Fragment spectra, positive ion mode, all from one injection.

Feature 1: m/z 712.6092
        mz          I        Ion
   712.609       1000 C42H82NO7+ (precursor)
   488.395        183 C27H54NO6+
   474.379        150 C26H52NO6+
   470.384         89 C27H52NO5+
   460.364        116 C25H50NO6+
   456.369         87 C26H50NO5+
   442.353         69 C25H48NO5+
   236.150        720 C10H22NO5+
   218.139         10
   200.129         12
   162.113         34 C7H16NO3+
   144.102        121 C7H14NO2+
   113.060          8
    95.086         13
Annotation: Lipid: DGTS 32:0 (C42H81NO7, [M+H]+). tR 10.8 min.

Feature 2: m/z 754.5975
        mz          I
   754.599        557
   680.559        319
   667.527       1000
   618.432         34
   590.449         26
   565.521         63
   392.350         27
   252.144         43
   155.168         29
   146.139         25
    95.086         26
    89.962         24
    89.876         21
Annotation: No confident match or formula. tR 8.4 min.

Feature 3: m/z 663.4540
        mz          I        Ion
   663.454         79 C42H64O4P+ (precursor)
   607.391        354 C38H56O4P+ (C4H8 lost)
   551.329        578 C34H48O4P+
   495.266       1000 C30H40O4P+
   439.204        589 C26H32O4P+
   383.141        364 C22H24O4P+
   327.078        216
   251.048         10
Annotation: Neutral formula C42H63O4P ([M+H]+); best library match Tris(2,4-di-tert-butylphenyl)phosphate, SMILES CC(C)(C)c1ccc(OP(=O)(Oc2ccc(C(C)(C)C)cc2C(C)(C)C)Oc2ccc(C(C)(C)C)cc2C(C)(C)C)c(C(C)(C)C)c1. Belongs to Organic phosphoric acids and derivatives. tR 11.8 min.

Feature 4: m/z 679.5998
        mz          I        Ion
   679.597        318 C41H79N2O5+ (precursor)
   592.499         98
   524.480         90
   397.343        161 C23H45N2O3+
   380.317         70 C23H42NO3+
   379.332        262 C23H43N2O2+
   361.324         65
   159.077         33
   133.097         37
   116.071        114 C5H10NO2+
   115.087       1000 C5H11N2O+
   113.071         28
   111.117         35
    91.906         35
Annotation: Likely formula C41H78N2O5 ([M+H]+, ion C41H79N2O5+). Class: Carboxylic acids and derivatives. tR 8.3 min.
Chance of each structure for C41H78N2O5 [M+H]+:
- 0.10 CCCCCCCCC=CCCCCCCCC(=O)OC(CCCCCCCCCCCCCCC)CC(=O)NC(CCCN)C(=O)O (in silico)
- 0.10 CCCCCCCCC=CCCCCCCCC(=O)OC(CCCCCCCCC)CCCCCCCC(=O)NC(CCCN)C(=O)O
- 0.80 something else

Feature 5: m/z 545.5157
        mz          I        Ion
   491.483        148 C33H63O2+ (3 H2O lost)
   473.472        269 C33H61O+ (H8O4 lost)
   455.461        166 C33H59+ (H10O5 lost)
   149.133         99  C11H17+
   137.133        191  C10H17+
   135.117        207  C10H15+
   123.117        372   C9H15+
   121.101        229   C9H13+
   111.117        236   C8H15+
   109.101        618   C8H13+
    97.101        482   C7H13+
    95.086       1000   C7H11+
    83.086        343   C6H11+
    81.070        792    C6H9+
Annotation: Likely formula C33H68O5 ([M+H]+, ion C33H69O5+). tR 6.8 min.

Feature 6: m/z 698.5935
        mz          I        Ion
   698.593       1000 C41H80NO7+ (precursor)
   488.394         40 C27H54NO6+
   474.379        290 C26H52NO6+
   470.384         16
   460.364        175 C25H50NO6+
   456.369        144 C26H50NO5+
   446.348         17
   442.353        105 C25H48NO5+
   428.337         13
   236.150        799 C10H22NO5+
   200.129         12
   162.113         36 C7H16NO3+
   144.102        146 C7H14NO2+
    95.086         11
Annotation: DGTS or DGTA betaine lipid; DGTS 31:0; C41H79NO7; [M+H]+. tR 9.3 min.

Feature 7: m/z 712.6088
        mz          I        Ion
   712.609       1000 C42H82NO7+ (precursor)
   502.409         14
   488.397         27
   474.379        446 C26H52NO6+
   470.386         15
   460.366         15
   456.369        229 C26H50NO5+
   442.355         14
   412.378         17
   236.150        771 C10H22NO5+
   200.128         14
   162.113         39 C7H16NO3+
   144.102        156 C7H14NO2+
    95.086         14
Annotation: [M+H]+ of DGTS 32:0, C42H81NO7 (rule-based lipid annotation). tR 12.4 min.

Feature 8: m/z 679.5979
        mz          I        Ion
   679.596        292 C41H79N2O5+ (precursor)
   592.504         64
   592.427        174
   397.343        165 C23H45N2O3+
   380.317         78 C23H42NO3+
   379.332        232 C23H43N2O2+
   361.322         77 C23H41N2O+
   333.327         32
   265.254         36
   116.071        106 C5H10NO2+
   115.087       1000 C5H11N2O+
    97.101         33
    97.076         32
    83.086         34
Annotation: Likely formula C41H78N2O5 ([M+H]+, ion C41H79N2O5+). Class: Carboxylic acids and derivatives. tR 7.7 min.
Chance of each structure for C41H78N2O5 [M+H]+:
- 0.10 CCCCCCCCC=CCCCCCCCC(=O)OC(CCCCCCCCCCCCCCC)CC(=O)NC(CCCN)C(=O)O (in silico)
- 0.10 CCCCCCCCC=CCCCCCCCC(=O)OC(CCCCCCCCC)CCCCCCCC(=O)NC(CCCN)C(=O)O
- 0.80 something else

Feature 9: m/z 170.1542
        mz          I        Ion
   170.154        714 C10H20NO+ (precursor)
   128.143       1000 C8H18N+ (C2H2O lost)
   111.117        175 C8H15+ (C2H5NO lost)
Annotation: Likely formula C10H19NO ([M+H]+, ion C10H20NO+). tR 9.2 min.

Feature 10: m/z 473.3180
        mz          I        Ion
   473.317         87 C29H46O3P+ (precursor)
   417.256        363 C25H38O3P+ (C4H8 lost)
   361.193       1000 C21H30O3P+
   305.130        454 C17H22O3P+
   249.068        231 C13H14O3P+
Annotation: Likely formula C29H45O3P ([M+H]+, ion C29H46O3P+). Class: Benzene and substituted derivatives. tR 9.1 min.
Chance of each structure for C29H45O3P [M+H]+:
- 0.25 CC(C)(C)c1ccc(OP(C)(=O)Oc2ccc(C(C)(C)C)cc2C(C)(C)C)c(C(C)(C)C)c1
- 0.14 bis(2,4-ditert-butylphenyl) methyl phosphite, COP(Oc1ccc(C(C)(C)C)cc1C(C)(C)C)Oc1ccc(C(C)(C)C)cc1C(C)(C)C
- 0.11 Cc1cc(C(C)(C)C)c(OP(O)Oc2ccc(C(C)(C)C)cc2C(C)(C)C)c(C(C)(C)C)c1
- 0.50 something else

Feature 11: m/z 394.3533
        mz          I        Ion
   377.327        362 C21H45O5+ (NH3 lost)
   358.084         21
   329.170         24
   271.263         60
   195.123        305 C8H19O5+
   177.113        121
   151.097         56 C6H15O4+
   133.086        374
   111.116         24
   107.070         61 C4H11O3+
    97.100         21
    89.060       1000
    85.101        149   C6H13+
    83.086         29
Annotation: Likely formula C21H44O5 ([M+NH4]+, ion C21H48NO5+). Class: Organooxygen compounds. tR 6.4 min.
Chance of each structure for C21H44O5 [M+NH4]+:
- 0.13 2-[2-[2-(2-tridecoxyethoxy)ethoxy]ethoxy]ethanol, CCCCCCCCCCCCCOCCOCCOCCOCCO
- 0.06 2-[2-[2-(2-tridecan-7-yloxyethoxy)ethoxy]ethoxy]ethanol, CCCCCCC(CCCCCC)OCCOCCOCCOCCO
- 0.04 CCCCCCCCCCCC(C)OCCOCCOCCOCCO (in silico)
- 0.77 something else

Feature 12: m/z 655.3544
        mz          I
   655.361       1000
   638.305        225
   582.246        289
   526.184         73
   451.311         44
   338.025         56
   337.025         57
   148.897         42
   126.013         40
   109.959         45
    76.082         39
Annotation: No confident match or formula. tR 7.5 min.

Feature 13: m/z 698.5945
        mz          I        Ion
   698.593       1000 C41H80NO7+ (precursor)
   474.379        201 C26H52NO6+
   460.364        244 C25H50NO6+
   456.367        154 C26H50NO5+
   453.935         34
   442.353        136 C25H48NO5+
   427.905         34
   297.035         32
   277.299         36
   236.149        900 C10H22NO5+
   219.249         38
   162.113         55 C7H16NO3+
   144.102        145 C7H14NO2+
   103.948         31
Annotation: DGTS or DGTA betaine lipid; DGTS 31:0; C41H79NO7; [M+H]+. Only the total of carbons and double bonds is known. tR 8.5 min.

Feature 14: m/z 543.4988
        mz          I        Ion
   471.457        410 C33H59O+ (H8O4 lost)
   453.446        378 C33H57+ (H10O5 lost)
   137.133        180  C10H17+
   135.117        298  C10H15+
   123.117        331   C9H15+
   121.101        434   C9H13+
   111.117        207   C8H15+
   109.101        619   C8H13+
   107.086        206   C8H11+
    97.101        370   C7H13+
    95.086       1000   C7H11+
    93.070        178    C7H9+
    83.086        360   C6H11+
    81.070        913    C6H9+
Annotation: Likely formula C33H66O5 ([M+H]+, ion C33H67O5+). tR 6.5 min.
Chance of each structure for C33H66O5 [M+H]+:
- 0.13 2-[2,2,3,3-tetrakis(2-hydroxyethyl)cyclotricosyl]ethanol, OCCC1CCCCCCCCCCCCCCCCCCCCC(CCO)(CCO)C1(CCO)CCO
- 0.10 cyclotritriacontane-1,1,2,2,3-pentol, OC1CCCCCCCCCCCCCCCCCCCCCCCCCCCCCCC(O)(O)C1(O)O
- 0.07 [2,2,3,3-tetrakis(hydroxymethyl)cyclooctacosyl]methanol, OCC1CCCCCCCCCCCCCCCCCCCCCCCCCC(CO)(CO)C1(CO)CO
- 0.70 something else

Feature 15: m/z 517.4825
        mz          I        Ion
   463.452        132 C31H59O2+ (3 H2O lost)
   445.438        237
   427.429        100 C31H55+ (H10O5 lost)
   149.133         91  C11H17+
   137.132        154  C10H17+
   135.117        190  C10H15+
   123.117        271   C9H15+
   121.101        220   C9H13+
   111.117        134   C8H15+
   109.101        574   C8H13+
    97.101        351   C7H13+
    95.086       1000   C7H11+
    83.086        250   C6H11+
    81.070        659    C6H9+
Annotation: Likely formula C31H64O5 ([M+H]+, ion C31H65O5+). Class: Fatty Acyls. tR 6.7 min.

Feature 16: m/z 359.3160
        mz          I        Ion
   341.305       1000 C21H41O3+ (H2O lost)
   285.279         95 C18H37O2+ (C3H6O2 lost)
   267.268        174 C18H35O+ (C3H8O3 lost)
   151.148         40  C11H19+
   137.132        100  C10H17+
   123.117        177   C9H15+
   111.117        169   C8H15+
   109.101        406   C8H13+
    97.101        396   C7H13+
    95.086        771   C7H11+
    85.101        565   C6H13+
    83.086        312   C6H11+
    81.070        469    C6H9+
    75.044         35  C3H7O2+
Annotation: Tentative: MG 18:0 (C21H42O4, [M+H]+). Class: monoacylglycerol. tR 7.9 min.

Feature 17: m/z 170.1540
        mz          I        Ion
   170.154        845 C10H20NO+ (precursor)
   128.144       1000 C8H18N+ (C2H2O lost)
   111.117        213 C8H15+ (C2H5NO lost)
   100.075         19
Annotation: Likely formula C10H19NO ([M+H]+, ion C10H20NO+). tR 10.5 min.

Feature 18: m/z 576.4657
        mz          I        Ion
   531.409        120 C30H59O5S+ (C2H7N lost)
   345.210        153
   291.199         61 C15H31O3S+
   273.190         69 C15H29O2S+
   125.133         20
   123.011         75 C3H7O3S+
   111.117        101   C8H15+
   105.001       1000 C3H5O2S+
    99.117         21
    97.101         99   C7H13+
    91.904         34
    85.101        147   C6H13+
    83.086         47   C6H11+
    77.006         24
Annotation: Likely formula C32H62O5S ([M+NH4]+, ion C32H66NO5S+). Class: Carboxylic acids and derivatives. tR 10.4 min.

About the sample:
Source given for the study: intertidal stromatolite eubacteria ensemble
Mass spectrometer: Q Exactive
Preparation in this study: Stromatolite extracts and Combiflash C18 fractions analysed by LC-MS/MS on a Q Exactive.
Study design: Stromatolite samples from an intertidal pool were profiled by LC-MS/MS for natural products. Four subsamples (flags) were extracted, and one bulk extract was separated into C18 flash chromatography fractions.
This injection: setting: intertidal pool
Title: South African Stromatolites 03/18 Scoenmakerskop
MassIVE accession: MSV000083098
